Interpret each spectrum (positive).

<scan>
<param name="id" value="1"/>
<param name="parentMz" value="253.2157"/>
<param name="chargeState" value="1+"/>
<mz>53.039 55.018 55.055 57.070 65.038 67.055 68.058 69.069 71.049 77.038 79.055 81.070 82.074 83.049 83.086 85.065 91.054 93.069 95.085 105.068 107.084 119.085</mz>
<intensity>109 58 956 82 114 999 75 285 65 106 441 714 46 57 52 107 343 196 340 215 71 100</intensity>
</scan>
Assigned ions: 81.070 C6H9+, 67.055 C5H7+, 55.055 C4H7+. Composition C16H29O2+; not identified further. tR 2639 s.

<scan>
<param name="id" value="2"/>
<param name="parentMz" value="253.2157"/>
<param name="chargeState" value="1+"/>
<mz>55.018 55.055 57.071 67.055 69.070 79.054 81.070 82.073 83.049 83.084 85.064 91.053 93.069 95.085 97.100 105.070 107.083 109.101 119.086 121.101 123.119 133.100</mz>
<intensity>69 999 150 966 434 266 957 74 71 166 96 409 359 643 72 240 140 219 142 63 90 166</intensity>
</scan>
Peaks explained: 95.085 C7H11+, 91.053 C7H7+, 81.070 C6H9+, 69.070 C5H9+, 67.055 C5H7+, 55.055 C4H7+. Composition C16H29O2+; not identified further. tR 2639 s.

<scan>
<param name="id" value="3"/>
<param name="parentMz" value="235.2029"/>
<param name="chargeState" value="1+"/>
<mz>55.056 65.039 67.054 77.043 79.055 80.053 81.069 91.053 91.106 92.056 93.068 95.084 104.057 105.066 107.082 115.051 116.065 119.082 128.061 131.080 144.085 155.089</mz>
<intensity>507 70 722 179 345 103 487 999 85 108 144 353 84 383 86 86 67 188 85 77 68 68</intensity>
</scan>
Composition C16H27O+; not identified further. May be an in-source fragment. tR 2657 s.

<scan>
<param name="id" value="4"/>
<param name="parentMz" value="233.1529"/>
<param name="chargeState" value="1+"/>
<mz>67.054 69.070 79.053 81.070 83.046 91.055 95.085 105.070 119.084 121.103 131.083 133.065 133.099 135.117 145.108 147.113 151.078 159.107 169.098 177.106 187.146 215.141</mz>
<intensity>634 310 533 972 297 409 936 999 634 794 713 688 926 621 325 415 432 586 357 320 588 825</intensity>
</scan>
Fragments: 105.070 C8H9+, 81.070 C6H9+. Composition C15H21O2+; not identified further. tR 2655 s.

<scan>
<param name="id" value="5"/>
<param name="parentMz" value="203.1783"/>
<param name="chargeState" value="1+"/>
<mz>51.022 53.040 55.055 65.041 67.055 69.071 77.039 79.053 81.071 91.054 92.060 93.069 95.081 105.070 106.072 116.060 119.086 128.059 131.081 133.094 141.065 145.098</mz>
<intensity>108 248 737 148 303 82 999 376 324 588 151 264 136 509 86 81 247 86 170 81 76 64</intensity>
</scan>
Fragment formulas: 105.070 C8H9+, 91.054 C7H7+, 77.039 C6H5+, 55.055 C4H7+. Composition C15H23+; not identified further. tR 2636 s.

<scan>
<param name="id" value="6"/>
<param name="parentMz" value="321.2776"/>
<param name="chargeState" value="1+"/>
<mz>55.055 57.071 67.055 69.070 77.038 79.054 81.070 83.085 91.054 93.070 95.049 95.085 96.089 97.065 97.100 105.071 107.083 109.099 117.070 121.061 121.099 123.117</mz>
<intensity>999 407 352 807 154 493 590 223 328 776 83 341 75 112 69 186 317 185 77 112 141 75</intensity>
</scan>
Assigned ions: 93.070 C7H9+, 81.070 C6H9+, 79.054 C6H7+, 69.070 C5H9+, 57.071 C4H9+, 55.055 C4H7+. Composition C21H37O2+; not identified further. tR 2644 s.

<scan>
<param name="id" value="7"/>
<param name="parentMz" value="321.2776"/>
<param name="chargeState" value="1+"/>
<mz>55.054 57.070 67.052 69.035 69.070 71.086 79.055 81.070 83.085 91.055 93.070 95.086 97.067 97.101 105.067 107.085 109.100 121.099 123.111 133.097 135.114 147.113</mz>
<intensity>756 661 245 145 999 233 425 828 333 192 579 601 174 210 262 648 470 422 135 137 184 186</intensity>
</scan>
Main product ions: 81.070 C6H9+, 69.070 C5H9+, 55.054 C4H7+. Composition C21H37O2+; not identified further. tR 2650 s.

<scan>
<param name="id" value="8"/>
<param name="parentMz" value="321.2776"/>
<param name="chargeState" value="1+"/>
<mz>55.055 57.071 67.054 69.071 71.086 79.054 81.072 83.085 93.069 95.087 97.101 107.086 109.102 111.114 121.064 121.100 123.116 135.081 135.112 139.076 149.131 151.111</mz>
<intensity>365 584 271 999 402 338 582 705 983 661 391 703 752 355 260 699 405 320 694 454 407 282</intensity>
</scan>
Assigned ions: 93.069 C7H9+, 69.071 C5H9+. Composition C21H37O2+; not identified further. tR 2649 s.

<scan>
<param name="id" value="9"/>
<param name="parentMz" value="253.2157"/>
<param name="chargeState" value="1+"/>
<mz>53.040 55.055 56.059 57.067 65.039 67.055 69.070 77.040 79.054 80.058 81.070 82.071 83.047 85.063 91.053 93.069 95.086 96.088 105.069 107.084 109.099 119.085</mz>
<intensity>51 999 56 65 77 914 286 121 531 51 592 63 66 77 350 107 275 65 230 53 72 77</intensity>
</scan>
Assigned ions: 81.070 C6H9+, 67.055 C5H7+, 55.055 C4H7+. Composition C16H29O2+; not identified further. tR 2649 s.

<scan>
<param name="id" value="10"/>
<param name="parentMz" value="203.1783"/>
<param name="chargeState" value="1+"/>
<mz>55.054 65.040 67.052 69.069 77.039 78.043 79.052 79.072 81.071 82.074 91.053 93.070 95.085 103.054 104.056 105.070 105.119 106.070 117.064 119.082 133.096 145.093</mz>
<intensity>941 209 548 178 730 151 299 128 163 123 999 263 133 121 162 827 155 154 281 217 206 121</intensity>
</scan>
Peaks explained: 105.070 C8H9+, 91.053 C7H7+, 55.054 C4H7+. Composition C15H23+; not identified further. tR 2631 s.

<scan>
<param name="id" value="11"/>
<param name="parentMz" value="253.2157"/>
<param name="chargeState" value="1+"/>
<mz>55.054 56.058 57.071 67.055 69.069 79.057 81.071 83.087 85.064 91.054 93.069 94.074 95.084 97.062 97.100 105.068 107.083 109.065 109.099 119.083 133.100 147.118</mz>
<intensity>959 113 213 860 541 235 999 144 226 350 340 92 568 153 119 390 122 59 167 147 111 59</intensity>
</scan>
Main product ions: 95.084 C7H11+, 81.071 C6H9+, 67.055 C5H7+, 55.054 C4H7+. Composition C16H29O2+; not identified further. tR 2634 s.

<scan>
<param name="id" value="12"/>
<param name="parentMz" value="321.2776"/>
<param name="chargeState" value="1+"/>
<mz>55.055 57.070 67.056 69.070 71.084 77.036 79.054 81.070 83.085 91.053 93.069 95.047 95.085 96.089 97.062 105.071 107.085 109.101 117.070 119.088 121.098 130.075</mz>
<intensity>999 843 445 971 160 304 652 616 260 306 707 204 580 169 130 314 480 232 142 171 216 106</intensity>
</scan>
Fragment formulas: 93.069 C7H9+, 69.070 C5H9+, 57.070 C4H9+, 55.055 C4H7+. Composition C21H37O2+; not identified further. tR 2650 s.

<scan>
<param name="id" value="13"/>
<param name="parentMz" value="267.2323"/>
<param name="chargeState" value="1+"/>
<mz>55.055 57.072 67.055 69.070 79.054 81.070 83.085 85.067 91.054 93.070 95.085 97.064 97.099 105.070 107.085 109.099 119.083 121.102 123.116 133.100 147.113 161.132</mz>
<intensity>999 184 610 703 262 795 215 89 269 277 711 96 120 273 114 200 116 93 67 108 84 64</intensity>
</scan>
Fragment formulas: 95.085 C7H11+, 81.070 C6H9+, 55.055 C4H7+. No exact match. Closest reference: FA 18:2 ([M+H]+ 281.2475), shifted by -14.0157 (-CH2). 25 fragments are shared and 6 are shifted. Likely C17H30O2, observed as [M+H]+. Likely change: one CH2 fewer (demethylated form or lower homolog). tR 2654 s.

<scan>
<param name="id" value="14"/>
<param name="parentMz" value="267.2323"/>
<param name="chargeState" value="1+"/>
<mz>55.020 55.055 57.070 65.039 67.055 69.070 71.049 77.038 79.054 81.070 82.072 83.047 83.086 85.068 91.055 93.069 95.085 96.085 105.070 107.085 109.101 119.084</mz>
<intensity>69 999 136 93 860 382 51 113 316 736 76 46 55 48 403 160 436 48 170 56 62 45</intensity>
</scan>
Peaks explained: 67.055 C5H7+, 55.055 C4H7+. Composition C17H31O2+; not identified further. tR 2655 s.

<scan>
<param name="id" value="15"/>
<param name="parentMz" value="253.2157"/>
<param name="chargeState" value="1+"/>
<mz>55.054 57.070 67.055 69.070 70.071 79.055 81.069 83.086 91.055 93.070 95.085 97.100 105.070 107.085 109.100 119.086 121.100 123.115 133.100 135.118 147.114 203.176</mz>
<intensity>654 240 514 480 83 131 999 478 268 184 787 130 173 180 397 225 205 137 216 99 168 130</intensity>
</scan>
Composition C16H29O2+; not identified further. Likely class: Fatty Acyls. tR 2648 s.

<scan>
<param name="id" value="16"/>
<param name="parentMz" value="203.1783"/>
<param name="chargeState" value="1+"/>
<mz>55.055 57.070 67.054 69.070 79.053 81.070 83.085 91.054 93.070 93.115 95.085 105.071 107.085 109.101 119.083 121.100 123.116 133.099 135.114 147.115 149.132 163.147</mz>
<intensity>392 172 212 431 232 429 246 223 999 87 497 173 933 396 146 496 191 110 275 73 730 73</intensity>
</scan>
Main product ions: 149.132 C11H17+, 107.085 C8H11+, 95.085 C7H11+, 93.070 C7H9+. Composition C15H23+; not identified further. tR 2644 s.

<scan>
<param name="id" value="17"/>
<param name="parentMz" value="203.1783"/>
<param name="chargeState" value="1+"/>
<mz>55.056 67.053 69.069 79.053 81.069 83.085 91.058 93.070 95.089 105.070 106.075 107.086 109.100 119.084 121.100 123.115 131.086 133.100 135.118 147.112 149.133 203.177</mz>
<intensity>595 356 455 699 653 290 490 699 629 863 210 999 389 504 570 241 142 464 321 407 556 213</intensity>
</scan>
Main product ions: 107.086 C8H11+, 105.070 C8H9+. Composition C15H23+; not identified further. tR 2636 s.

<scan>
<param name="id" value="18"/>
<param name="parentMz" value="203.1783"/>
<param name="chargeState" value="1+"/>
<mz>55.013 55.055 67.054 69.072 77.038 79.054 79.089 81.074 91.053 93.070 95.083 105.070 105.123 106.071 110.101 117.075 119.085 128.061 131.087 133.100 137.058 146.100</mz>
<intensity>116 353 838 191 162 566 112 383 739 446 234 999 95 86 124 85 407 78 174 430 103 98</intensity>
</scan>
Fragments: 105.070 C8H9+, 91.053 C7H7+, 79.054 C6H7+, 67.054 C5H7+. Composition C15H23+; not identified further. tR 2630 s.

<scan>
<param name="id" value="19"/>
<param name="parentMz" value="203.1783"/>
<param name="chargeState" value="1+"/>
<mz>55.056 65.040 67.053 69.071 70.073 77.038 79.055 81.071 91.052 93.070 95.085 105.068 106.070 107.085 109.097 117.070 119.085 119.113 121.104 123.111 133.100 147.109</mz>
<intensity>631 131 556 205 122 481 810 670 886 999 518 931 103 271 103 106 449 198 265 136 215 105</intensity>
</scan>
Main product ions: 105.068 C8H9+, 93.070 C7H9+, 91.052 C7H7+, 79.055 C6H7+. Composition C15H23+; not identified further. tR 2636 s.

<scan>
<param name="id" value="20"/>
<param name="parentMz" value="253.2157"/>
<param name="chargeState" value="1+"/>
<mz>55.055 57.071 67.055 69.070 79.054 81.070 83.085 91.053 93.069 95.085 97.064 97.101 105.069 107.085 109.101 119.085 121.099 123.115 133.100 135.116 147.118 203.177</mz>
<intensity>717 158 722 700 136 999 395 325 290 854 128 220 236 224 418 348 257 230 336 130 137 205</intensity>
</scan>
Fragments: 95.085 C7H11+, 81.070 C6H9+, 67.055 C5H7+, 55.055 C4H7+. Composition C16H29O2+; not identified further. Likely class: Fatty Acyls. tR 2639 s.

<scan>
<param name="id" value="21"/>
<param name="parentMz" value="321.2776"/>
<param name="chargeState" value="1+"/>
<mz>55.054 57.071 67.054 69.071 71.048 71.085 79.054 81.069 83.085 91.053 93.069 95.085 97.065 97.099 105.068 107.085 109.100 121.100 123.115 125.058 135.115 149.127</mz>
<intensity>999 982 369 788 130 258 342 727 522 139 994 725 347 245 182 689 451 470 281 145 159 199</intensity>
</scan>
Assigned ions: 93.069 C7H9+, 55.054 C4H7+. Composition C21H37O2+; not identified further. tR 2644 s.

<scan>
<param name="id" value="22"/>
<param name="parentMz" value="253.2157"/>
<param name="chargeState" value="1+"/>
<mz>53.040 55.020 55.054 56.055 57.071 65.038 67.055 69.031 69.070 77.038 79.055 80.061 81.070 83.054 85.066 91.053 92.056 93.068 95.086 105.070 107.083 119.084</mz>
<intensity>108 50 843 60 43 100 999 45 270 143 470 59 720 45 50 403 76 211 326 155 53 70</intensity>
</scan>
Fragments: 95.086 C7H11+, 91.053 C7H7+, 81.070 C6H9+, 79.055 C6H7+, 67.055 C5H7+, 55.054 C4H7+. Composition C16H29O2+; not identified further. tR 2635 s.

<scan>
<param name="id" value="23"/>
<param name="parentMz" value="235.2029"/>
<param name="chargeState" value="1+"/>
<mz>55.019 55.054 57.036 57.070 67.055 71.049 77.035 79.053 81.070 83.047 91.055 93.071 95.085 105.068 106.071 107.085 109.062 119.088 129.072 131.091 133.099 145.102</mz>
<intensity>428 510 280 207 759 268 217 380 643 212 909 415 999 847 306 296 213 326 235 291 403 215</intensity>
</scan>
Composition C16H27O+; not identified further. May be an in-source fragment. tR 2656 s.

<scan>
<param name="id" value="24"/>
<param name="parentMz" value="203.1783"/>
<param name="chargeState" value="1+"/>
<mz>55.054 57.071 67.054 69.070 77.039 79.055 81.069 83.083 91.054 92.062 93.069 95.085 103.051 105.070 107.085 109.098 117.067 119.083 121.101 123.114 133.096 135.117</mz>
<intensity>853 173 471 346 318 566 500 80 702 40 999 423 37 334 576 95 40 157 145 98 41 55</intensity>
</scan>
Fragments: 107.085 C8H11+, 93.069 C7H9+, 91.054 C7H7+, 55.054 C4H7+. Composition C15H23+; not identified further. tR 2645 s.

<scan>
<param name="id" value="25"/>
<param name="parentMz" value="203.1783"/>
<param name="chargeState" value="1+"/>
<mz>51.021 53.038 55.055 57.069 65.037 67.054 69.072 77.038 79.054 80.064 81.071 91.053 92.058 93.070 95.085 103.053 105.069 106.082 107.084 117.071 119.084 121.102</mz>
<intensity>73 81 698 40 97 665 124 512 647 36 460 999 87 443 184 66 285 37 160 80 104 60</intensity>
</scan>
Fragment formulas: 91.053 C7H7+, 81.071 C6H9+, 79.054 C6H7+, 77.038 C6H5+, 67.054 C5H7+, 55.055 C4H7+. Composition C15H23+; not identified further. tR 2645 s.

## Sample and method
Sample origin: Sarcandra hainanensis
MS platform: 6520B Q-TOF LC/MS
Study design: UPLC-MS/MS profiling of a Sarcandra hainanensis plant extract to discover lindenane sesquiterpenoids. Runs differ only by the precursor m/z range acquired; there is no comparison between experimental groups.
Preparation in this study: Plant extract analysed by UPLC-MS/MS on an Agilent 6520B Q-TOF in positive mode, with separate acquisitions for precursor ranges 200-400, 400-600 and 600-1000.
Sample metadata: material: plant extract
Project: UPLC-MS/MS data of Sarcandra hainanensis extract
Accession: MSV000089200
